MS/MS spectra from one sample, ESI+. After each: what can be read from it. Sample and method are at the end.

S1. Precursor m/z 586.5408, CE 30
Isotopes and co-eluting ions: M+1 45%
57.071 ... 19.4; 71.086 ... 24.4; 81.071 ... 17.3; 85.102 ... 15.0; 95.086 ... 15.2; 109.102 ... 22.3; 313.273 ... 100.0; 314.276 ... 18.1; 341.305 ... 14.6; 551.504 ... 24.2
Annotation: [M+NH4]+ of DG 16:0_16:0, C35H68O5 (rule-based lipid annotation). Retention time: 38.2 min.
Peak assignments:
- 551.504: C35H67O4+ (loss of H2O + NH3)
- 109.102: C8H13+
- 95.086: C7H11+
- 85.102: C6H13+
- 81.071: C6H9+
- 71.086: C5H11+
- 57.071: C4H9+

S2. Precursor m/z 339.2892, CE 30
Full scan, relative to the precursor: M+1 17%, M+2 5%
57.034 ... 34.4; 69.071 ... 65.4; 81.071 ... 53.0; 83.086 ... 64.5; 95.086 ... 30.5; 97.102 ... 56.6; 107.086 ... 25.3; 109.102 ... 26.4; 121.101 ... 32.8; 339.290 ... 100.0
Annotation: Composition C21H39O3+; not identified further. Possibly formed in the source. Retention time: 39.0 min.
Peak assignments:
- 339.290: precursor
- 121.101: C9H13+
- 109.102: C8H13+
- 107.086: C8H11+
- 97.102: C7H13+
- 95.086: C7H11+
- 83.086: C6H11+
- 81.071: C6H9+
- 69.071: C5H9+
- 57.034: C3H5O+

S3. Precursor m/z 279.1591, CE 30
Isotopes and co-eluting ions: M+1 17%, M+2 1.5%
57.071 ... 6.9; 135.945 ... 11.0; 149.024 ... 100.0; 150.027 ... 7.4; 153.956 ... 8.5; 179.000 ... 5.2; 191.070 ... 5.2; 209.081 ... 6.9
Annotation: Likely formula C16H22O4 ([M+H]+, ion C16H23O4+). Retention time: 38.0 min.
Peak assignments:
- 209.081: C11H13O4+ (loss of C5H10)
- 191.070: C11H11O3+ (loss of C5H12O)
- 149.024: C8H5O3+
- 57.071: C4H9+
Candidates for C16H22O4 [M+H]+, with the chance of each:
- Dibutyl phthalate, CCCCOC(=O)c1ccccc1C(=O)OCCCC: 0.30
- Diisobutyl phthalate, CC(C)COC(=O)c1ccccc1C(=O)OCC(C)C: 0.09
- none of these: 0.61

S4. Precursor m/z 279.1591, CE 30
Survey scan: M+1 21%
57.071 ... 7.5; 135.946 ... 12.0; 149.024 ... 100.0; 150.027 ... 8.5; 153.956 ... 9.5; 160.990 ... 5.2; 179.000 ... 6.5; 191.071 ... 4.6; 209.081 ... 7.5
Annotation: Likely formula C16H22O4 ([M+H]+, ion C16H23O4+). Retention time: 38.3 min.
Peak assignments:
- 209.081: C11H13O4+ (loss of C5H10)
- 191.071: C11H11O3+ (loss of C5H12O)
- 149.024: C8H5O3+
- 57.071: C4H9+
Candidates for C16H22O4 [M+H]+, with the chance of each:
- Dibutyl phthalate, CCCCOC(=O)c1ccccc1C(=O)OCCCC: 0.30
- Diisobutyl phthalate, CC(C)COC(=O)c1ccccc1C(=O)OCC(C)C: 0.09
- none of these: 0.61

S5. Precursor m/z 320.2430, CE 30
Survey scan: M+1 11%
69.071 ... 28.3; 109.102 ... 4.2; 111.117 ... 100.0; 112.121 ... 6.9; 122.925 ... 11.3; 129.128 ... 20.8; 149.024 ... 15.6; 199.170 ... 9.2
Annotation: Likely formula C16H30O5 ([M+NH4]+, ion C16H34NO5+). Retention time: 39.2 min.
Peak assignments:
- 199.170: C12H23O2+
- 129.128: C8H17O+
- 111.117: C8H15+
- 109.102: C8H13+
- 69.071: C5H9+

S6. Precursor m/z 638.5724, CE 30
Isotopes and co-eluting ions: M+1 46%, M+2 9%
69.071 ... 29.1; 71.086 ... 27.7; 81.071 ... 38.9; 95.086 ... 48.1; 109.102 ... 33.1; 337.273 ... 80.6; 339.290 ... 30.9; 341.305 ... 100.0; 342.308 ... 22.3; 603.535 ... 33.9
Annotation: Fragments are those of a diacylglycerol. Mass fits DG 36:2, C39H72O5, as [M+NH4]+. Only the total of carbons and double bonds is known. Retention time: 39.4 min.
Peak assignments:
- 603.535: C39H71O4+ (loss of H2O + NH3)
- 341.305: C21H41O3+
- 339.290: C21H39O3+
- 109.102: C8H13+
- 95.086: C7H11+
- 81.071: C6H9+
- 71.086: C5H11+
- 69.071: C5H9+

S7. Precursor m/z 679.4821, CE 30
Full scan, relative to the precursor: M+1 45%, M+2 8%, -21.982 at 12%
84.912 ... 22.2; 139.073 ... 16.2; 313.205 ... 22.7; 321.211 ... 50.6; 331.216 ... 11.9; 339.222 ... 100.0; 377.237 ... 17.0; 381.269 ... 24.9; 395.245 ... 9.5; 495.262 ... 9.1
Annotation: No annotation. Retention time: 38.7 min.

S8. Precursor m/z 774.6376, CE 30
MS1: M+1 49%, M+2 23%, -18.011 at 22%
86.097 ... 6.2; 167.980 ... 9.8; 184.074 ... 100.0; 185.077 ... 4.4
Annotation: Lipid: PC O-36:1 (C44H88NO7P, [M+H]+). Sum composition; the individual chains are not resolved. Retention time: 38.3 min.
Peak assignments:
- 184.074: C5H15NO4P+
- 86.097: C5H12N+

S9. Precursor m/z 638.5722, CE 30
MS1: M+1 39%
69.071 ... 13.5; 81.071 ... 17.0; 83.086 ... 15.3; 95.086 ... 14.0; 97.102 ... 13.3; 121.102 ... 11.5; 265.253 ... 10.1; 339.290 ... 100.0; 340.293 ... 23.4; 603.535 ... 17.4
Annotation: [M+NH4]+ of DG 18:1_18:1, C39H72O5 (rule-based lipid annotation). Retention time: 38.8 min.
Peak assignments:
- 603.535: C39H71O4+ (loss of H2O + NH3)
- 339.290: C21H39O3+
- 265.253: C18H33O+
- 121.102: C9H13+
- 97.102: C7H13+
- 95.086: C7H11+
- 83.086: C6H11+
- 81.071: C6H9+
- 69.071: C5H9+

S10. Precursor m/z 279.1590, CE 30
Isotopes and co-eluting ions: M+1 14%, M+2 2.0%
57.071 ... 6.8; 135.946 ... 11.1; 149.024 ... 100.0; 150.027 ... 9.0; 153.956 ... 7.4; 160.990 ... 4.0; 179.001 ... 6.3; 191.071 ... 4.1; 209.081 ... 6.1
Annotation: Likely formula C16H22O4 ([M+H]+, ion C16H23O4+). Retention time: 38.8 min.
Peak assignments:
- 209.081: C11H13O4+ (loss of C5H10)
- 191.071: C11H11O3+ (loss of C5H12O)
- 149.024: C8H5O3+
- 57.071: C4H9+
Candidates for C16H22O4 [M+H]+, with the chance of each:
- Dibutyl phthalate, CCCCOC(=O)c1ccccc1C(=O)OCCCC: 0.30
- Diisobutyl phthalate, CC(C)COC(=O)c1ccccc1C(=O)OCC(C)C: 0.09
- none of these: 0.61

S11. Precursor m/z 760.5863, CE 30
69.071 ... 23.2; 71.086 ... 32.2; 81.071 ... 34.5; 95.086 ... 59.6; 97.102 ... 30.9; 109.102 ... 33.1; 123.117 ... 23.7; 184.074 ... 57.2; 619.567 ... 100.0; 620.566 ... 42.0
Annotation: Composition C42H83NO8P+; not identified further. Class: Glycerophospholipids. Retention time: 38.2 min.
Peak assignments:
- 619.567: C40H75O4+
- 184.074: C5H15NO4P+
- 123.117: C9H15+
- 109.102: C8H13+
- 97.102: C7H13+
- 95.086: C7H11+
- 81.071: C6H9+
- 71.086: C5H11+
- 69.071: C5H9+

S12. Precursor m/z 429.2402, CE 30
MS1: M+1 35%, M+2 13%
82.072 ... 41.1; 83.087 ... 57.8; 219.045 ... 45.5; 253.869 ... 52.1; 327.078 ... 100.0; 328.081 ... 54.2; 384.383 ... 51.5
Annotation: No confident match or formula. Retention time: 39.3 min.

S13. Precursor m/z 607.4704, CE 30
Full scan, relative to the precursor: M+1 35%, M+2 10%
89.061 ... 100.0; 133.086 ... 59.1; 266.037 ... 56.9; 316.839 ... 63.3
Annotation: Ion formula probably C35H68KO5+. Retention time: 38.5 min.

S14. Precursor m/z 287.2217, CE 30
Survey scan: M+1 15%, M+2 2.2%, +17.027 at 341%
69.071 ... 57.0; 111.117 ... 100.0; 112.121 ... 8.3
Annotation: [M+H]+, C16H30O4, C(OC(=O)C(C)C)C(C)(C)C(OC(=O)C(C)C)C(C)C, 2,2,4-Trimethyl-1,3-pentadienol diisobutyrate [level 2]. Retention time: 39.1 min.
Peak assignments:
- 111.117: C8H15+
- 69.071: C5H9+

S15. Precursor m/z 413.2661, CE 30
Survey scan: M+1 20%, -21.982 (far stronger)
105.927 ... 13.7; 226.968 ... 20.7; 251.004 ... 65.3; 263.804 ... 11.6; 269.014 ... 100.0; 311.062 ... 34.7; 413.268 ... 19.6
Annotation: Unknown. Retention time: 38.4 min.

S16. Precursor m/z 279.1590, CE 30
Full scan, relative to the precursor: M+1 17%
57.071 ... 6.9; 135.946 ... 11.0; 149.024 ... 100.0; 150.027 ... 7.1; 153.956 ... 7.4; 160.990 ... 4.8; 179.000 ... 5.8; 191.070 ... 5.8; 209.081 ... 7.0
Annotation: Likely formula C16H22O4 ([M+H]+, ion C16H23O4+). Retention time: 38.5 min.
Peak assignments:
- 209.081: C11H13O4+ (loss of C5H10)
- 191.070: C11H11O3+ (loss of C5H12O)
- 149.024: C8H5O3+
- 57.071: C4H9+
Candidates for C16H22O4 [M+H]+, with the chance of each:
- Dibutyl phthalate, CCCCOC(=O)c1ccccc1C(=O)OCCCC: 0.30
- Diisobutyl phthalate, CC(C)COC(=O)c1ccccc1C(=O)OCC(C)C: 0.09
- none of these: 0.61

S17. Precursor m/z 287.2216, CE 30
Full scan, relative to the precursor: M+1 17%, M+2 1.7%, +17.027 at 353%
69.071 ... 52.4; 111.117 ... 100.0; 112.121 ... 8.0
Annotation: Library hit: 2,2,4-Trimethyl-1,3-pentadienol diisobutyrate; C16H30O4; [M+H]+; CC(C)C(=O)OCC(C)(C)C(OC(=O)C(C)C)C(C)C. Retention time: 38.2 min.
Peak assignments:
- 111.117: C8H15+
- 69.071: C5H9+

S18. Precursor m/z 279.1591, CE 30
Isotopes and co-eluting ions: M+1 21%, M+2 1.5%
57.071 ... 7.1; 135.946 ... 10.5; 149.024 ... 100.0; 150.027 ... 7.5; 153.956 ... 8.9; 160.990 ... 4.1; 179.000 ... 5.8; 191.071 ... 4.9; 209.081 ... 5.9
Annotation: Likely formula C16H22O4 ([M+H]+, ion C16H23O4+). Retention time: 39.4 min.
Peak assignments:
- 209.081: C11H13O4+ (loss of C5H10)
- 191.071: C11H11O3+ (loss of C5H12O)
- 149.024: C8H5O3+
- 57.071: C4H9+
Candidates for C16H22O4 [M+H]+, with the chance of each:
- Dibutyl phthalate, CCCCOC(=O)c1ccccc1C(=O)OCCCC: 0.30
- Diisobutyl phthalate, CC(C)COC(=O)c1ccccc1C(=O)OCC(C)C: 0.09
- none of these: 0.61

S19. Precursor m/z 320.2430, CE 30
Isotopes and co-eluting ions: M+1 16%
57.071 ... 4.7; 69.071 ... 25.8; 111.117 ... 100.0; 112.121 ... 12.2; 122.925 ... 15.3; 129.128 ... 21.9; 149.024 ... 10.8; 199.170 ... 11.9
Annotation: Likely formula C16H30O5 ([M+NH4]+, ion C16H34NO5+). Retention time: 38.0 min.
Peak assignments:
- 199.170: C12H23O2+
- 129.128: C8H17O+
- 111.117: C8H15+
- 69.071: C5H9+
- 57.071: C4H9+

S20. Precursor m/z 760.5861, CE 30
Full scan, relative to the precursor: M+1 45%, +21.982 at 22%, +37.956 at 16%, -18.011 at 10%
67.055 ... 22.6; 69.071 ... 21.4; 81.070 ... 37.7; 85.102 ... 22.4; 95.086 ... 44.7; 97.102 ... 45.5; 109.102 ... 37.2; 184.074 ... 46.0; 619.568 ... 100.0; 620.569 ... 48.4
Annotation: Composition C42H83NO8P+; not identified further. Retention time: 37.9 min.
Peak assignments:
- 619.568: C40H75O4+
- 184.074: C5H15NO4P+
- 109.102: C8H13+
- 97.102: C7H13+
- 95.086: C7H11+
- 85.102: C6H13+
- 81.070: C6H9+
- 69.071: C5H9+
- 67.055: C5H7+

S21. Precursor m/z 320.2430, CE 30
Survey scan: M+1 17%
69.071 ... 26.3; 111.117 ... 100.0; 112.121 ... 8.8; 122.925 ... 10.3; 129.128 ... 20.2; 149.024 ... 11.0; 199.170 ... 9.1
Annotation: Likely formula C16H30O5 ([M+NH4]+, ion C16H34NO5+). Retention time: 39.5 min.
Peak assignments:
- 199.170: C12H23O2+
- 129.128: C8H17O+
- 111.117: C8H15+
- 69.071: C5H9+

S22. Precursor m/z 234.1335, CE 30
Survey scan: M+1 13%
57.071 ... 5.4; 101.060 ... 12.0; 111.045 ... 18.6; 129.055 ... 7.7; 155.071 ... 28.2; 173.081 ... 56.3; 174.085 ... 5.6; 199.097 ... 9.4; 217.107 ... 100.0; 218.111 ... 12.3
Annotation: Composition C10H20NO5+; not identified further. Retention time: 39.3 min.
Peak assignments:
- 217.107: C10H17O5+ (loss of NH3)
- 199.097: C10H15O4+ (loss of H2O + NH3)
- 173.081: C8H13O4+ (loss of C2H7NO)
- 155.071: C8H11O3+ (loss of C2H9NO2)
- 129.055: C6H9O3+
- 111.045: C6H7O2+
- 101.060: C5H9O2+
- 57.071: C4H9+

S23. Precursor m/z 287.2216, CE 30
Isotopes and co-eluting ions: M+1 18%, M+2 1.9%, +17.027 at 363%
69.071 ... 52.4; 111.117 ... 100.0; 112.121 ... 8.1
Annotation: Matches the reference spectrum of 2,2,4-Trimethyl-1,3-pentadienol diisobutyrate. Formula C16H30O4, ion [M+H]+, structure CC(C)C(=O)OCC(C)(C)C(OC(=O)C(C)C)C(C)C. Retention time: 37.9 min.
Peak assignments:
- 111.117: C8H15+
- 69.071: C5H9+

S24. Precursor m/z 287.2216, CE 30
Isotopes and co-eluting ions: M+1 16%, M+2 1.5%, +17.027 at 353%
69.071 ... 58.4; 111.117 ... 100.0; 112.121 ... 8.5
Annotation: Neutral formula C16H30O4 ([M+H]+); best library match 2,2,4-Trimethyl-1,3-pentadienol diisobutyrate, SMILES CC(C)C(=O)OCC(C)(C)C(OC(=O)C(C)C)C(C)C. Stereochemistry is not determined. Retention time: 38.5 min.
Peak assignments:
- 111.117: C8H15+
- 69.071: C5H9+

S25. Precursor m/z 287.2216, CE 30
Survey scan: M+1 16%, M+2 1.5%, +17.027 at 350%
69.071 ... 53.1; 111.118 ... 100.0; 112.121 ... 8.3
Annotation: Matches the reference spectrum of 2,2,4-Trimethyl-1,3-pentadienol diisobutyrate. Formula C16H30O4, ion [M+H]+, structure CC(C)C(=O)OCC(C)(C)C(OC(=O)C(C)C)C(C)C. Regioisomers cannot be ruled out by MS2. Retention time: 38.8 min.
Peak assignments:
- 111.118: C8H15+
- 69.071: C5H9+

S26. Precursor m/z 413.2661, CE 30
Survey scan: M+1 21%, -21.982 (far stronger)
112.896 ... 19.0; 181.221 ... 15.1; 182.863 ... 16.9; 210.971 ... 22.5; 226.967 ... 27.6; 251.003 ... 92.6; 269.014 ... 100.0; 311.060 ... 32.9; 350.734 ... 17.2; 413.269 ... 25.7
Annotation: Unknown. Retention time: 39.3 min.

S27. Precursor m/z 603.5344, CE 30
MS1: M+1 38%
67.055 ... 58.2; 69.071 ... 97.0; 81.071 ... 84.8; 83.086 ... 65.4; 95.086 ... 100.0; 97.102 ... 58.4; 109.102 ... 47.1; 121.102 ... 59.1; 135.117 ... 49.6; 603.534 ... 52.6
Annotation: Likely formula C39H72O5 ([M+H-H2O]+, ion C39H71O4+). Class: Glycerolipids. Retention time: 38.9 min.
Peak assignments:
- 603.534: precursor
- 135.117: C10H15+
- 121.102: C9H13+
- 109.102: C8H13+
- 97.102: C7H13+
- 95.086: C7H11+
- 83.086: C6H11+
- 81.071: C6H9+
- 69.071: C5H9+
- 67.055: C5H7+

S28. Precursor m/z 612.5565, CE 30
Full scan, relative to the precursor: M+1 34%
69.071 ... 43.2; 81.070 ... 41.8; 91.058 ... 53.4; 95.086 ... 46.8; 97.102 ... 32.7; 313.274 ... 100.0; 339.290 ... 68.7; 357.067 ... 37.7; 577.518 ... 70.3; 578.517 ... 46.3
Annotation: Composition C37H74NO5+; not identified further. Retention time: 39.0 min.
Peak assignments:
- 578.517: C36H68NO4+ (loss of CH6O)
- 339.290: C21H39O3+
- 313.274: C19H37O3+
- 97.102: C7H13+
- 95.086: C7H11+
- 81.070: C6H9+
- 69.071: C5H9+

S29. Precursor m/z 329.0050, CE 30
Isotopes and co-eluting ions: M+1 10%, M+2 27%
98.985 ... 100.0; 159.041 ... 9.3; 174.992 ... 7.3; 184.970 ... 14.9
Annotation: No annotation. Retention time: 37.8 min.

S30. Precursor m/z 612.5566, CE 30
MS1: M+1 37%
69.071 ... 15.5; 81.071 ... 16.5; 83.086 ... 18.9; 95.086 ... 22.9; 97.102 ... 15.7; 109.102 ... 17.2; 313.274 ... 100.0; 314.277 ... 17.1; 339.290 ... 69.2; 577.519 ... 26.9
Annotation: DG 16:0_18:1, C37H70O5, [M+NH4]+; diacylglycerol by its class-specific fragments. Chain lengths come from the fragments; sn-positions and double-bond positions are open. Retention time: 38.4 min.
Peak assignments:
- 577.519: C37H69O4+ (loss of H2O + NH3)
- 339.290: C21H39O3+
- 313.274: C19H37O3+
- 109.102: C8H13+
- 97.102: C7H13+
- 95.086: C7H11+
- 83.086: C6H11+
- 81.071: C6H9+
- 69.071: C5H9+

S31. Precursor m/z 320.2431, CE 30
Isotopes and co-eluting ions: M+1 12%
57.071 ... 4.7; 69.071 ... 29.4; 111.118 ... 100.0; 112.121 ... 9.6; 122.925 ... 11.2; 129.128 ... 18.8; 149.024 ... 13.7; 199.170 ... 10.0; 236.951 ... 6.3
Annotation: Likely formula C16H30O5 ([M+NH4]+, ion C16H34NO5+). Retention time: 38.8 min.
Peak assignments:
- 199.170: C12H23O2+
- 129.128: C8H17O+
- 111.118: C8H15+
- 69.071: C5H9+
- 57.071: C4H9+

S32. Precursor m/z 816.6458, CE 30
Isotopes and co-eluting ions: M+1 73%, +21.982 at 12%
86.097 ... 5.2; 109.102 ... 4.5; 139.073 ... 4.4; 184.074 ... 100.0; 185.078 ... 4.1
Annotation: Fragments are those of a phosphatidylcholine. Mass fits PC 38:1, C46H90NO8P, as [M+H]+. Retention time: 38.9 min.
Peak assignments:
- 184.074: C5H15NO4P+
- 109.102: C8H13+
- 86.097: C5H12N+

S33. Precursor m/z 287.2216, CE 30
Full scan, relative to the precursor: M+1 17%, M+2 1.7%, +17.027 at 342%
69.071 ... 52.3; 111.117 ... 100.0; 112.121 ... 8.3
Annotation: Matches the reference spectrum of 2,2,4-Trimethyl-1,3-pentadienol diisobutyrate. Formula C16H30O4, ion [M+H]+, structure CC(C)C(=O)OCC(C)(C)C(OC(=O)C(C)C)C(C)C. No standard was run, so an isomer is possible. Retention time: 39.4 min.
Peak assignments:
- 111.117: C8H15+
- 69.071: C5H9+

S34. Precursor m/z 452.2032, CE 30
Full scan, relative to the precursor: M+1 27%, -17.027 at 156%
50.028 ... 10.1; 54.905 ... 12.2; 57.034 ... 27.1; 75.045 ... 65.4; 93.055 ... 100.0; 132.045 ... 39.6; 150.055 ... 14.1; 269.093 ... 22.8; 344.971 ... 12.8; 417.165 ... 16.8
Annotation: Likely formula C21H26N2O8 ([M+NH4]+, ion C21H30N3O8+). Retention time: 39.3 min.
Peak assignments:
- 150.055: C8H8NO2+
- 132.045: C8H6NO+
- 93.055: C3H9O3+
- 75.045: C3H7O2+
- 57.034: C3H5O+
Candidates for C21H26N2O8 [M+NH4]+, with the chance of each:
- O=C(Nc1ccc(Cc2ccc(NC(=O)OCC(O)CO)cc2)cc1)OCC(O)CO (in silico): 0.21
- O=C(Nc1ccc(Cc2ccc(NC(=O)OC(CO)CO)cc2)cc1)OC(CO)CO: 0.06
- none of these: 0.73

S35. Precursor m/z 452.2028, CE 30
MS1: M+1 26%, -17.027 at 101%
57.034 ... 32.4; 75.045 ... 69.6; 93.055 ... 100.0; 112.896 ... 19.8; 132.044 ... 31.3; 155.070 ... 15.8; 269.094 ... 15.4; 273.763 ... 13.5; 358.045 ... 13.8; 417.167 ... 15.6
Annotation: Likely formula C21H26N2O8 ([M+NH4]+, ion C21H30N3O8+). Retention time: 37.9 min.
Peak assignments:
- 417.167: C21H25N2O7+ (loss of H2O + NH3)
- 155.070: C8H11O3+
- 132.044: C8H6NO+
- 93.055: C3H9O3+
- 75.045: C3H7O2+
- 57.034: C3H5O+
Candidates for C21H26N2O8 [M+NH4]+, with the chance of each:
- O=C(Nc1ccc(Cc2ccc(NC(=O)OCC(O)CO)cc2)cc1)OCC(O)CO (in silico): 0.21
- O=C(Nc1ccc(Cc2ccc(NC(=O)OC(CO)CO)cc2)cc1)OC(CO)CO: 0.06
- none of these: 0.73

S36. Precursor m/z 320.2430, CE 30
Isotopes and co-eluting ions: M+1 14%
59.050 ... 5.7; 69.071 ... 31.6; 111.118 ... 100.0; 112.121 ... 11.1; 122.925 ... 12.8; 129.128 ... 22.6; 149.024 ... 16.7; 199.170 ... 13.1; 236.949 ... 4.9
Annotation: Likely formula C16H30O5 ([M+NH4]+, ion C16H34NO5+). Retention time: 38.4 min.
Peak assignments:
- 199.170: C12H23O2+
- 129.128: C8H17O+
- 111.118: C8H15+
- 69.071: C5H9+
- 59.050: C3H7O+

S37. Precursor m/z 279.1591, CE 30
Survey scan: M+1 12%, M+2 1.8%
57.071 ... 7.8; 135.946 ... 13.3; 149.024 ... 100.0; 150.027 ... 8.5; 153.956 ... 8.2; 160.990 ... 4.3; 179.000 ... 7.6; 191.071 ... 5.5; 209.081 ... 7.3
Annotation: Likely formula C16H22O4 ([M+H]+, ion C16H23O4+). Retention time: 39.1 min.
Peak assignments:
- 209.081: C11H13O4+ (loss of C5H10)
- 191.071: C11H11O3+ (loss of C5H12O)
- 149.024: C8H5O3+
- 57.071: C4H9+
Candidates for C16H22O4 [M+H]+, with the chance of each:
- Dibutyl phthalate, CCCCOC(=O)c1ccccc1C(=O)OCCCC: 0.30
- Diisobutyl phthalate, CC(C)COC(=O)c1ccccc1C(=O)OCC(C)C: 0.09
- none of these: 0.61

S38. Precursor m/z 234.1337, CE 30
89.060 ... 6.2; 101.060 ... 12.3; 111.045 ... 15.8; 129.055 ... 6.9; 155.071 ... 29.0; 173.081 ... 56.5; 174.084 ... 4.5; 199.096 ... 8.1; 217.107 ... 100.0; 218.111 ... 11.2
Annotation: Composition C10H20NO5+; not identified further. Retention time: 38.1 min.
Peak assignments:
- 217.107: C10H17O5+ (loss of NH3)
- 199.096: C10H15O4+ (loss of H2O + NH3)
- 173.081: C8H13O4+ (loss of C2H7NO)
- 155.071: C8H11O3+ (loss of C2H9NO2)
- 129.055: C6H9O3+
- 111.045: C6H7O2+
- 101.060: C5H9O2+
- 89.060: C4H9O2+

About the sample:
Study organism: Reticulitermes speratus
Mass spectrometer: Q Exactive
This injection: isolate: WMC_MT552; organism: Reticulitermes speratus; tissue: Worker midgut content
Accession: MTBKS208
